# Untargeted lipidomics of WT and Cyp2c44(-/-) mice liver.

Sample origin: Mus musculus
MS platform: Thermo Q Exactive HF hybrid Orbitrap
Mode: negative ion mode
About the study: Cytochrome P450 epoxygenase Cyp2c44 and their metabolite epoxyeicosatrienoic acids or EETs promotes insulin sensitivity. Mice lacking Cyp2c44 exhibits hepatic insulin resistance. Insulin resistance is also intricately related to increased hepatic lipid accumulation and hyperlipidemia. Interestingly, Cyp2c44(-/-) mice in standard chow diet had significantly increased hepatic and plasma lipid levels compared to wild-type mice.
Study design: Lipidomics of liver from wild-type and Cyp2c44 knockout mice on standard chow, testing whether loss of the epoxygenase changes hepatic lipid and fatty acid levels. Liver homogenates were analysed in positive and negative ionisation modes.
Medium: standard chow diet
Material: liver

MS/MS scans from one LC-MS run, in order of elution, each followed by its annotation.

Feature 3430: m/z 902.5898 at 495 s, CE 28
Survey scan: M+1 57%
VERY STRONG, above 60% of base peak	279.2335 [C18H31O2-] 842.5738 [C49H81NO8P-]
STRONG, 25-60%	355.2648 [C24H35O2-]
MEDIUM, 5-25%	78.9587 [O3P-] 152.9957 [C3H6O5P-] 168.0435 [C4H11NO4P-] 255.2336 [C16H31O2-] 303.2345 [C20H31O2-] 305.2486 [C20H33O2-] 311.2758 [C23H35-] 329.2482 [C22H33O2-] 331.2653 [C22H35O2-] 379.2863 [C23H39O4-] 843.5734
WEAK, below 5%	217.2543 224.0691 [C7H15NO5P-] 241.0103 280.2396 281.2493 283.2648 [C18H35O2-] 347.2591 351.2495 565.9535 887.0595
Call: PC 18:2_24:6, C50H84NO8P, [M+HCOO]-; phosphatidylcholine by its class-specific fragments.

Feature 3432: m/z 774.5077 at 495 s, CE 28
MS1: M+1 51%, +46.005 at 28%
VERY STRONG, above 60% of base peak	267.2332 [C17H31O2-] 774.5118 [C44H73NO8P- precursor]
STRONG, 25-60%	251.2020 [C16H27O2-] 281.2495 [C18H33O2-] 283.2436 [C21H31-] 327.2337 [C22H31O2-]
MEDIUM, 5-25%	59.0141 [C2H3O2-] 78.9587 [O3P-] 140.0121 [C2H7NO4P-] 196.0383 [C5H11NO5P-] 229.1953 253.2178 [C16H29O2-] 255.2333 [C16H31O2-] 268.2363 279.2345 [C18H31O2-] 282.2523 464.2781 [C22H43NO7P-] 714.5095
WEAK, below 5%	152.9958 [C3H6O5P-] 227.2010 284.2491 300.9666 328.2369 715.5113
Call: PE 17:1_22:6, C44H74NO8P, [M-H]-; phosphatidylethanolamine by its class-specific fragments. Double-bond positions are not determined.

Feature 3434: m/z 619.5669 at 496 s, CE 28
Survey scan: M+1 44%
VERY STRONG, above 60% of base peak	619.5683 [C40H75O4- precursor]
MEDIUM, 5-25%	575.5781 [C39H75O2-] 601.5569 [C40H73O3-]
WEAK, below 5%	59.0141 [C2H3O2-] 68.9522 154.8881 154.9021 300.9840 557.5672 [C39H73O-] 576.5818 602.5612
Call: Likely formula C40H76O4 ([M-H]-, ion C40H75O4-). Likely class: Fatty Acyls.

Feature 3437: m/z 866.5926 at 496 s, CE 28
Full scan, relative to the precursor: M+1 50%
VERY STRONG, above 60% of base peak	255.2332 [C16H31O2-] 806.5696 [C46H81NO8P-]
MEDIUM, 5-25%	61.9882 78.9585 [O3P-] 168.0429 [C4H11NO4P-] 256.2378 281.2484 [C18H33O2-] 283.2436 [C21H31-] 300.9751 [C10H6O9P-] 327.2308 [C15H36O5P-] 807.5711 816.5555 [C47H79NO8P-] 817.5566
WEAK, below 5%	177.8199 195.1087 195.1292 224.0690 255.2033 316.3651 407.8451 568.3401 [C30H51NO7P-]
Call: Composition C48H85NO10P-; not identified further. Likely class: Glycerophospholipids.

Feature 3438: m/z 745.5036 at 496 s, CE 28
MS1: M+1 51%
VERY STRONG, above 60% of base peak	279.2332 [C18H31O2-] 281.2495 [C18H33O2-] 745.5038 [C40H74O10P- precursor]
STRONG, 25-60%	253.2182 [C16H29O2-] 255.2325 [C16H31O2-] 685.5300
MEDIUM, 5-25%	78.9587 [O3P-] 152.9961 [C3H6O5P-] 168.0432 [C8H8O4-•] 171.0070 [C3H8O6P-] 217.2643 280.2365 282.2542
WEAK, below 5%	82.0486 120.9151
Call: PG 34:2, C40H75O10P, [M-H]-; phosphatidylglycerol (or its isomer BMP) by its class-specific fragments.

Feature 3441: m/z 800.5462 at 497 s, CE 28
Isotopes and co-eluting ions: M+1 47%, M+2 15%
VERY STRONG, above 60% of base peak	277.2175 [C18H29O2-] 740.5253 [C41H75NO8P-]
STRONG, 25-60%	255.2334 [C16H31O2-] 279.2328 [C18H31O2-]
MEDIUM, 5-25%	168.0433 [C4H11NO4P-] 253.2160 256.2377 278.2205 300.9551 740.3878 741.5222 800.5434 [C43H79NO10P- precursor]
WEAK, below 5%	64.9455 78.9588
Call: [M+HCOO]- of PC 16:0_18:3, C42H78NO8P (rule-based lipid annotation).

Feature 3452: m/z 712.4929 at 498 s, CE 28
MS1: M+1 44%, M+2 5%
VERY STRONG, above 60% of base peak	279.2334 [C18H31O2-]
STRONG, 25-60%	253.2175 [C16H29O2-] 712.4926 [C39H71NO8P- precursor]
MEDIUM, 5-25%	280.2372 300.9776
WEAK, below 5%	78.9587 140.0122 196.0376 254.2209
Call: [M-H]- of PE 16:1_18:2, C39H72NO8P (rule-based lipid annotation).

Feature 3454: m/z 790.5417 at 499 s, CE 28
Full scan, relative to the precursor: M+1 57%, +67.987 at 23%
VERY STRONG, above 60% of base peak	255.2332 [C16H31O2-] 790.5408 [C45H77NO8P- precursor]
STRONG, 25-60%	327.2337 [C22H31O2-]
MEDIUM, 5-25%	59.0141 [C2H3O2-] 78.9587 [O3P-] 168.0433 [C4H11NO4P-] 224.0695 [C7H15NO5P-] 283.2436 [C21H31-] 480.3099 [C23H47NO7P-]
WEAK, below 5%	229.1965 [C17H25-] 256.2359 328.2373
Call: Composition C45H77NO8P-; not identified further. Likely class: Glycerophospholipids.

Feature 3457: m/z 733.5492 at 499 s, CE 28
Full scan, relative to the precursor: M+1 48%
VERY STRONG, above 60% of base peak	168.0435 [C4H11NO4P-] 673.5297 [C37H74N2O6P-]
STRONG, 25-60%	78.9587 [O3P-]
MEDIUM, 5-25%	300.9578 674.5358 733.5428 [C39H78N2O8P- precursor]
Call: [M+HCOO]- of SM 33:1;O2, C38H77N2O6P (rule-based lipid annotation).

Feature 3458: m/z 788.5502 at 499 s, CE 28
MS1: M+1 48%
VERY STRONG, above 60% of base peak	279.2335 [C18H31O2-]
STRONG, 25-60%	241.2176 [C15H29O2-] 728.5253 [C40H75NO8P-]
MEDIUM, 5-25%	78.9587 [O3P-] 280.2369 303.2330 [C20H31O2-] 305.2501 [C20H33O2-] 729.5291
WEAK, below 5%	140.0118 168.0436 265.2174 300.9679 329.2506
Call: Likely formula C41H78NO8P ([M+HCOO]-, ion C42H79NO10P-). Likely class: Glycerophospholipids.

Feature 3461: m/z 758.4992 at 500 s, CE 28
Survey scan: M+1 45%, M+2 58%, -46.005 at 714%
VERY STRONG, above 60% of base peak	255.2334 [C16H31O2-]
STRONG, 25-60%	78.9587 [O3P-] 152.9963 [C3H6O5P-] 279.2335 [C18H31O2-] 758.4990 [C40H73NO10P- precursor]
MEDIUM, 5-25%	256.2352 300.9632 391.2268 409.2369 [C19H38O7P-] 671.4671 [C37H68O8P-]
WEAK, below 5%	94.8756 193.1717 281.2486 [C18H33O2-] 345.0118 361.6832
Call: [M-H]- of PS 16:0_18:2, C40H74NO10P (rule-based lipid annotation).

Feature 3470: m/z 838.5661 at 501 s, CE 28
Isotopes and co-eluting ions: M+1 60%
VERY STRONG, above 60% of base peak	269.2490 [C17H33O2-] 778.5413 [C44H77NO8P-]
STRONG, 25-60%	301.2180 [C20H29O2-]
MEDIUM, 5-25%	78.9587 [O3P-] 168.0435 [C4H11NO4P-] 255.2331 [C16H31O2-] 257.2274 [C19H29-] 267.2322 [C17H31O2-] 303.2338 [C20H31O2-] 494.3249 [C24H49NO7P-] 779.5450
WEAK, below 5%	59.0139 203.1814 224.0685 269.2163 270.2530 300.9619 302.2217 304.2382 315.2332 [C21H31O2-] 327.2342 [C22H31O2-] 331.2651 [C22H35O2-] 778.3719 778.7106
Call: Likely formula C45H80NO8P ([M+HCOO]-, ion C46H81NO10P-). Likely class: Glycerophospholipids.

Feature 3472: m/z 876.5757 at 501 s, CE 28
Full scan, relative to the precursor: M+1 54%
VERY STRONG, above 60% of base peak	281.2491 [C18H33O2-] 816.5561 [C47H79NO8P-]
STRONG, 25-60%	327.2336 [C22H31O2-]
MEDIUM, 5-25%	168.0433 [C4H11NO4P-] 283.2434 [C21H31-] 817.5594 876.5800 [C49H83NO10P- precursor]
WEAK, below 5%	78.9588 [O3P-] 224.0691 [C7H15NO5P-] 229.1973 282.2528 328.2394 506.3245 [C25H49NO7P-]
Call: [M+HCOO]- of PC 18:1_22:6, C48H82NO8P (rule-based lipid annotation).

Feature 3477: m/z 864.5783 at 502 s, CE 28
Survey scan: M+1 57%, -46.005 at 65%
VERY STRONG, above 60% of base peak	269.2488 [C17H33O2-] 804.5563 [C46H79NO8P-]
STRONG, 25-60%	327.2336 [C22H31O2-]
MEDIUM, 5-25%	78.9587 [O3P-] 168.0435 [C4H11NO4P-] 224.0698 [C7H15NO5P-] 283.2432 [C21H31-] 805.5604 864.5737 [C48H83NO10P- precursor]
WEAK, below 5%	229.1965 255.2357 270.2527 328.2363 494.3260 [C24H49NO7P-]
Call: phosphatidylcholine; PC 17:0_22:6; C47H82NO8P; [M+HCOO]-.

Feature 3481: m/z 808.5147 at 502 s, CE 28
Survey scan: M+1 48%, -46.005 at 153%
VERY STRONG, above 60% of base peak	283.2648 [C18H35O2-]
STRONG, 25-60%	78.9587 [O3P-] 152.9962 [C3H6O5P-] 808.5153 [C44H75NO10P- precursor]
MEDIUM, 5-25%	284.2682 301.2178 [C20H29O2-] 419.2575 [C21H40O6P-] 437.2673 [C21H42O7P-] 721.4828 [C41H70O8P-]
WEAK, below 5%	96.9699 257.2264 722.4786 748.5299
Call: Lipid: PS 18:0_20:5 (C44H76NO10P, [M-H]-). Double-bond positions are not determined.

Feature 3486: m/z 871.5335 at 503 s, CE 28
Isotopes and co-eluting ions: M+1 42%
VERY STRONG, above 60% of base peak	269.2490 [C17H33O2-] 871.5361 [C46H80O13P- precursor]
STRONG, 25-60%	241.0122 [C6H10O8P-] 303.2336 [C20H31O2-]
MEDIUM, 5-25%	78.9587 [O3P-] 89.0247 [C3H5O3-] 152.9967 [C3H6O5P-] 223.0018 [C6H8O7P-] 405.2407 [C20H38O6P-] 567.2948 [C26H48O11P-]
WEAK, below 5%	96.9699 [H2O4P-] 110.9432 138.1109 172.8253 217.2543 255.2327 259.0232 [C6H12O9P-] 259.2425 [C19H31-] 269.2166 270.2522 297.0394 [C9H14O9P-] 300.9705 304.2365 321.2417 322.2479 555.1497 811.5695
Call: Head-group and chain ions give phosphatidylinositol: PI 17:0_20:4, C46H81O13P, [M-H]-. Chain lengths come from the fragments; sn-positions and double-bond positions are open.

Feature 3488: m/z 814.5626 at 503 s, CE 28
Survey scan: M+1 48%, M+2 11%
VERY STRONG, above 60% of base peak	279.2332 [C18H31O2-] 754.5414 [C42H77NO8P-]
STRONG, 25-60%	267.2330 [C17H31O2-] 305.2492 [C20H33O2-]
MEDIUM, 5-25%	168.0426 [C4H11NO4P-] 241.2175 [C15H29O2-] 280.2376 300.9598 755.5421 814.5590 [C44H81NO10P- precursor]
WEAK, below 5%	78.9585 172.8165 224.0687 255.2320 265.2188 268.2357 269.2495 277.2168 [C18H29O2-] 281.2488 291.2312 306.2538 492.3073 736.9242
Call: Fragments are those of a phosphatidylcholine. Mass fits PC 35:3, C43H80NO8P, as [M+HCOO]-.

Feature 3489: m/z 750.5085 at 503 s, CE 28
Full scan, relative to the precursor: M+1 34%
VERY STRONG, above 60% of base peak	267.2332 [C17H31O2-] 303.2337 [C20H31O2-] 750.5096 [C42H73NO8P- precursor]
MEDIUM, 5-25%	78.9588 [O3P-] 140.0123 [C2H7NO4P-] 196.0381 [C5H11NO5P-] 227.2030 [C14H27O2-] 255.2342 [C16H31O2-] 259.2438 [C19H31-] 300.9484 304.2379 690.5104
WEAK, below 5%	59.0142 [C2H3O2-] 59.0394 154.9831 235.1938 268.2369 281.2511 499.6857 529.0573 604.1293 627.6389 746.7787
Call: [M-H]- of PE 17:1_20:4, C42H74NO8P (rule-based lipid annotation).
